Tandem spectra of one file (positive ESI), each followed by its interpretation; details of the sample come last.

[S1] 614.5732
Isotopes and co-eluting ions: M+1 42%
57.070:0.042 C4H9+ | 81.070:0.035 | 95.085:0.045 C7H11+ | 133.086:0.041 | 313.273:0.963 C19H37O3+ | 313.306:0.032 | 341.304:1.000 C21H41O3+ | 341.343:0.046 C22H45O2+ | 579.534:0.934 C37H71O4+ (H2O + NH3 lost)
[M+NH4]+ of DG 16:0_18:0, C37H72O5 (rule-based lipid annotation). The spectrum gives chain length, not branching or attachment site. Retention time: 11.3 min. Energy setting: 22.5.

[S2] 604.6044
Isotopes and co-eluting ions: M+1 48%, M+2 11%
71.090:0.030 | 88.112:0.034 | 251.889:0.035 | 252.269:0.072 C17H34N+ | 264.269:1.000 C18H34N+ | 282.279:0.148 C18H36NO+ | 340.360:0.045 | 604.600:0.191 C40H78NO2+ (precursor)
Composition C40H78NO2+; not identified further. Likely class: Sphingolipids. Retention time: 11.3 min. Energy setting: 22.5.

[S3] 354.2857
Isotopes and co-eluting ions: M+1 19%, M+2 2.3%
59.049:0.075 C3H7O+ | 87.044:0.044 C4H7O2+ | 103.075:1.000 C5H11O2+ | 175.132:0.069 C9H19O3+ (C8H21NO3 lost) | 256.890:0.041 | 274.900:0.052
C17H40NO6+; most likely C17H36O6 as [M+NH4]+. No structure assigned. Likely class: Organooxygen compounds. Retention time: 11.4 min. Energy setting: 22.5.
Chance of each structure for C17H36O6 [M+NH4]+: CCCCOCCOCCOCOCCOCCOCCCC (0.24) | other (0.76)

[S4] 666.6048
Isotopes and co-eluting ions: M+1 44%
88.112:0.049 C5H14N+ | 95.085:0.061 C7H11+ | 102.128:0.077 C6H16N+ | 109.101:0.051 C8H13+ | 111.117:0.045 C8H15+ | 195.851:0.043 | 313.274:0.244 C19H37O3+ | 320.109:0.047 | 339.291:0.302 C21H39O3+ | 341.306:0.323 C21H41O3+ | 365.303:0.340 C23H41O3+ | 367.320:0.263 C23H43O3+ | 393.336:0.187 C25H45O3+ | 459.997:0.041 | 528.834:0.050 | 631.565:1.000 C41H75O4+ (H2O + NH3 lost) | 648.631:0.464 | 653.683:0.045
Fragments are those of a diacylglycerol. Mass fits DG 38:2, C41H76O5, as [M+NH4]+. Retention time: 11.4 min. Energy setting: 22.5.

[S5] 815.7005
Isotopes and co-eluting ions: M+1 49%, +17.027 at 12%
184.073:1.000 C5H15NO4P+
Lipid: SM 42:1;O2 (C47H95N2O6P, [M+H]+). Only the total of carbons and double bonds is known. Retention time: 11.4 min. Energy setting: 22.5.

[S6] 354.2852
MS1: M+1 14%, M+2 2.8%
59.049:0.055 C3H7O+ | 103.075:1.000 C5H11O2+ | 119.070:0.043 C5H11O3+ | 163.133:0.046 C8H19O3+ (C9H21NO3 lost) | 175.133:0.078 C9H19O3+ (C8H21NO3 lost)
C17H40NO6+; most likely C17H36O6 as [M+NH4]+. No structure assigned. Likely class: Organooxygen compounds. Retention time: 11.5 min. Energy setting: 22.5.
Chance of each structure for C17H36O6 [M+NH4]+: CCCCOCCOCCOCOCCOCCOCCCC (0.24) | other (0.76)

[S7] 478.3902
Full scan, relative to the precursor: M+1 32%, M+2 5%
88.112:1.000 C5H14N+
Composition C29H52NO4+; not identified further. Retention time: 11.5 min. Energy setting: 22.5.

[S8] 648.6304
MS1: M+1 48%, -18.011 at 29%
250.253:0.089 C17H32N+ | 262.253:1.000 C18H32N+ | 264.268:0.137 C18H34N+ | 280.263:0.150 C18H34NO+ | 612.608:0.061 C42H78NO+ (2 H2O lost) | 630.618:0.207 C42H80NO2+ (H2O lost)
C42H82NO3+; most likely C42H81NO3 as [M+H]+. No structure assigned. Likely class: Fatty Acyls. Retention time: 11.5 min. Energy setting: 22.5.

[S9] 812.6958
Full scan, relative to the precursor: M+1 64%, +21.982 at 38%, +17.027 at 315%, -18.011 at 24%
81.994:0.061 | 88.025:0.086 | 147.011:0.070 | 200.001:0.061 | 264.268:1.000 C18H34N+ | 322.698:0.074 | 365.164:0.081 | 392.691:0.093 | 419.855:0.079 | 420.814:0.144 | 500.779:0.150 | 518.788:0.465 | 632.636:0.306 C42H82NO2+ (C6H12O6 lost) | 794.682:0.251 C48H92NO7+ (H2O lost)
[M+H]+ of HexCer 18:1;O2/24:0, C48H93NO8 (rule-based lipid annotation). Double-bond positions are not determined. Retention time: 11.6 min. Energy setting: 22.5.

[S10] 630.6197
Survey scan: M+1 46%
143.016:0.175 | 250.253:0.094 C17H32N+ | 262.253:1.000 C18H32N+ | 264.268:0.092 C18H34N+ | 280.264:0.138 C18H34NO+ | 612.606:0.064 C42H78NO+ (H2O lost) | 630.618:0.156 C42H80NO2+ (precursor)
Composition C42H80NO2+; not identified further. Retention time: 11.6 min. Energy setting: 22.5.

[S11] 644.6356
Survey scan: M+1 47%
58.936:0.037 | 84.108:0.033 | 145.007:0.044 | 266.285:0.146 C18H36N+ | 278.284:1.000 C19H36N+ | 278.313:0.043 | 296.295:0.147 C19H38NO+ | 298.176:0.043 | 518.148:0.043
C43H82NO2+; most likely C43H83NO3 as [M+H-H2O]+. No structure assigned. Likely class: Sphingolipids. Retention time: 11.6 min. Energy setting: 22.5.

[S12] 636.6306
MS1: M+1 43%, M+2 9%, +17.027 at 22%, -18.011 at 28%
266.283:0.083 C18H36N+ | 278.284:1.000 C19H36N+ | 296.296:0.138 C19H38NO+ | 618.618:0.239 C41H80NO2+ (H2O lost)
C41H82NO3+; most likely C41H81NO3 as [M+H]+. No structure assigned. Likely class: Sphingolipids. Retention time: 11.6 min. Energy setting: 22.5.

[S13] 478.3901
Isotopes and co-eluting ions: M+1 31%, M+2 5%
88.112:1.000 C5H14N+ | 102.128:0.030
Composition C29H52NO4+; not identified further. Retention time: 11.7 min. Energy setting: 22.5.

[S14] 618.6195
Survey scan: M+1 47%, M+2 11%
175.097:0.033 | 266.283:0.053 C18H36N+ | 278.284:1.000 C19H36N+ | 296.294:0.148 C19H38NO+ | 393.422:0.030 | 441.494:0.033 | 589.811:0.031 | 600.607:0.044 C41H78NO+ (H2O lost) | 618.614:0.214 C41H80NO2+ (precursor)
Composition C41H80NO2+; not identified further. Likely class: Sphingolipids. Retention time: 11.7 min. Energy setting: 22.5.

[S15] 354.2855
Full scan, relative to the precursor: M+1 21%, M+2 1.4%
59.049:0.084 C3H7O+ | 87.044:0.050 C4H7O2+ | 103.075:1.000 C5H11O2+ | 119.070:0.052 C5H11O3+ | 163.132:0.044 C8H19O3+ (C9H21NO3 lost) | 175.132:0.082 C9H19O3+ (C8H21NO3 lost)
C17H40NO6+; most likely C17H36O6 as [M+NH4]+. No structure assigned. Likely class: Organooxygen compounds. Retention time: 11.7 min. Energy setting: 22.5.
Chance of each structure for C17H36O6 [M+NH4]+: CCCCOCCOCCOCOCCOCCOCCCC (0.24) | other (0.76)

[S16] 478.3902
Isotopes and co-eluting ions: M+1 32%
88.112:1.000 C5H14N+ | 102.128:0.034
Composition C29H52NO4+; not identified further. Retention time: 11.8 min. Energy setting: 22.5.

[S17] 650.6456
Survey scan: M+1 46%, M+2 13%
88.112:0.051 C5H14N+ | 181.184:0.030 | 264.268:0.056 C18H34N+ | 266.284:0.067 C18H36N+ | 282.279:0.047 C18H36NO+ | 284.295:0.151 C18H38NO+ | 302.306:0.054 C18H40NO2+ | 354.846:0.037 | 408.251:0.036 | 632.635:1.000 C42H82NO2+ (H2O lost) | 650.645:0.182 C42H84NO3+ (precursor)
Composition C42H84NO3+; not identified further. Likely class: Sphingolipids. Retention time: 11.8 min. Energy setting: 22.5.

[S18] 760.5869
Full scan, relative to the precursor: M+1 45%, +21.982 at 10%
86.976:0.030 | 184.073:1.000 C5H15NO4P+
Level 3: PC 34:1 | C42H82NO8P | [M+H]+. Retention time: 12.0 min. Energy setting: 22.5.

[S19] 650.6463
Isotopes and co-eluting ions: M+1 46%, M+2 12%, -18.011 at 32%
198.142:0.041 | 242.200:0.037 | 252.269:0.065 C17H34N+ | 264.268:1.000 C18H34N+ | 264.295:0.050 | 266.284:0.040 | 278.284:0.925 C19H36N+ | 282.281:0.210 C18H36NO+ | 296.296:0.176 C19H38NO+ | 423.321:0.039 | 602.624:0.072 C41H80NO+ (CH4O2 lost) | 614.623:0.062 C42H80NO+ (2 H2O lost) | 632.632:0.423 C42H82NO2+ (H2O lost)
Lipid: Cer 42:1;O2 (C42H83NO3, [M+H]+). Retention time: 12.0 min. Energy setting: 22.5.

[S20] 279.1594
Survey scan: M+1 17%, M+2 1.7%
57.070:0.034 | 149.023:1.000 C8H5O3+ (C8H18O lost) | 205.086:0.037
Composition C16H23O4+; not identified further. Likely class: Benzene and substituted derivatives. Retention time: 12.1 min. Energy setting: 22.5.
Chance of each structure for C16H22O4 [M+H]+: Dibutyl phthalate, CCCCOC(=O)c1ccccc1C(=O)OCCCC (0.44) | Diisobutyl phthalate, CC(C)COC(=O)c1ccccc1C(=O)OCC(C)C (0.06) | Butyl isobutyl phthalate, CCCCOC(=O)c1ccccc1C(=O)OCC(C)C (0.06) | Octyl hydrogen phthalate, CCCCCCCCOC(=O)c1ccccc1C(=O)O (0.04) | other (0.40)

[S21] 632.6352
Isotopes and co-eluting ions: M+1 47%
74.947:0.096 | 80.961:0.083 | 102.042:0.105 | 264.268:1.000 C18H34N+ | 282.280:0.105 C18H36NO+ | 300.933:0.099
Level 3: Cer 18:1;O2/24:0 | C42H83NO3 | [M+H-H2O]+. Retention time: 12.3 min. Energy setting: 22.5.

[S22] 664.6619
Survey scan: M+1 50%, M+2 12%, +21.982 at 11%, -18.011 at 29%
60.045:0.053 C2H6NO+ | 66.933:0.037 | 117.072:0.042 | 205.238:0.045 | 264.269:1.000 C18H34N+ | 278.284:0.606 C19H36N+ | 280.299:0.063 C19H38N+ | 282.281:0.064 | 292.299:0.608 C20H38N+ | 296.295:0.101 C19H38NO+ | 310.309:0.077 C20H40NO+ | 616.643:0.064 C42H82NO+ (CH4O2 lost) | 628.638:0.084 C43H82NO+ (2 H2O lost) | 646.651:0.526 C43H84NO2+ (H2O lost)
[M+H]+ of Cer 43:1;O2, C43H85NO3 (rule-based lipid annotation). Only the total of carbons and double bonds is known. Retention time: 12.5 min. Energy setting: 22.5.

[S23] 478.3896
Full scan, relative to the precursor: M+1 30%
88.112:1.000 C5H14N+
Best ion formula, uncertain: C29H52NO4+. Likely class: Steroids and steroid derivatives. Retention time: 12.8 min. Energy setting: 22.5.

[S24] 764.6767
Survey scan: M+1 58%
93.961:0.044 | 102.128:0.713 | 465.393:0.243 C29H53O4+ | 493.424:1.000 C31H57O4+ | 519.441:0.193 C33H59O4+ | 521.456:0.289 C33H61O4+ | 547.475:0.412 C35H63O4+
Composition C47H90NO6+; not identified further. Likely class: Glycerolipids. Retention time: 12.8 min. Energy setting: 22.5.

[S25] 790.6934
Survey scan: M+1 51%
71.013:0.135 C3H3O2+ | 82.093:0.120 | 106.872:0.124 | 297.806:0.153 | 369.658:0.147 | 379.714:0.144 | 398.827:0.155 | 491.409:0.325 C31H55O4+ | 493.423:0.238 C31H57O4+ | 519.442:1.000 C33H59O4+ | 547.470:0.672 C35H63O4+
[M+NH4]+ of TG 46:3, C49H88O6 (rule-based lipid annotation). Retention time: 12.9 min. Energy setting: 22.5.

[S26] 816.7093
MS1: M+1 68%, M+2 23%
67.054:0.133 C5H7+ | 109.102:0.134 C8H13+ | 167.839:0.127 | 184.074:0.159 | 235.043:0.114 | 414.729:0.138 | 519.442:1.000 C33H59O4+ | 545.456:0.944 C35H61O4+ | 547.469:0.158 | 573.487:0.614 C37H65O4+ | 575.510:0.155
triacylglycerol; TG 48:4; C51H90O6; [M+NH4]+. Retention time: 13.0 min. Energy setting: 22.5.

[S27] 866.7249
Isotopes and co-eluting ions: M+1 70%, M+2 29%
76.052:0.059 | 88.112:0.085 C5H14N+ | 95.086:0.068 C7H11+ | 238.236:0.055 | 352.900:0.064 | 382.309:0.064 C26H40NO+ | 465.282:0.072 | 521.456:1.000 C33H61O4+ | 595.469:0.130 C39H63O4+ | 618.956:0.082 | 621.490:0.088 C41H65O4+ | 727.140:0.079
Lipid: TG 52:7 (C55H92O6, [M+NH4]+). Retention time: 13.0 min. Energy setting: 22.5.

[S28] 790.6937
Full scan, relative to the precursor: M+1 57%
121.101:0.149 C9H13+ | 467.407:0.221 C29H55O4+ | 495.445:0.263 | 517.426:0.345 C33H57O4+ | 519.440:0.687 C33H59O4+ | 521.455:1.000 C33H61O4+ | 545.453:0.288 C35H61O4+ | 547.473:0.229 C35H63O4+ | 549.490:0.552 C35H65O4+ | 722.123:0.196
[M+NH4]+ of TG 46:3, C49H88O6 (rule-based lipid annotation). Retention time: 13.2 min. Energy setting: 22.5.

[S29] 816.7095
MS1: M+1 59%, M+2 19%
93.987:0.206 | 106.868:0.172 | 123.117:0.266 C9H15+ | 146.871:0.192 | 171.136:0.188 | 222.062:0.178 | 495.439:1.000 C31H59O4+ | 545.457:0.285 C35H61O4+ | 547.474:0.234 C35H63O4+
Level 3: TG 48:4 | C51H90O6 | [M+NH4]+. Only the total of carbons and double bonds is known. Retention time: 13.2 min. Energy setting: 22.5.

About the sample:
Species: Homo sapiens
Instrument: Thermo Q Exactive Orbitrap
Study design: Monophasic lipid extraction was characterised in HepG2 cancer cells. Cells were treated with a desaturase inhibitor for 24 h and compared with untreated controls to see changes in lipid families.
Sample metadata: time: 24 h; material: HepG2 cells; strain: HepG2; method: Reversed phase; Acquity CSH C18 (100 x 2.1mm, 1.7um); treatment: desaturase inhibitor
Title: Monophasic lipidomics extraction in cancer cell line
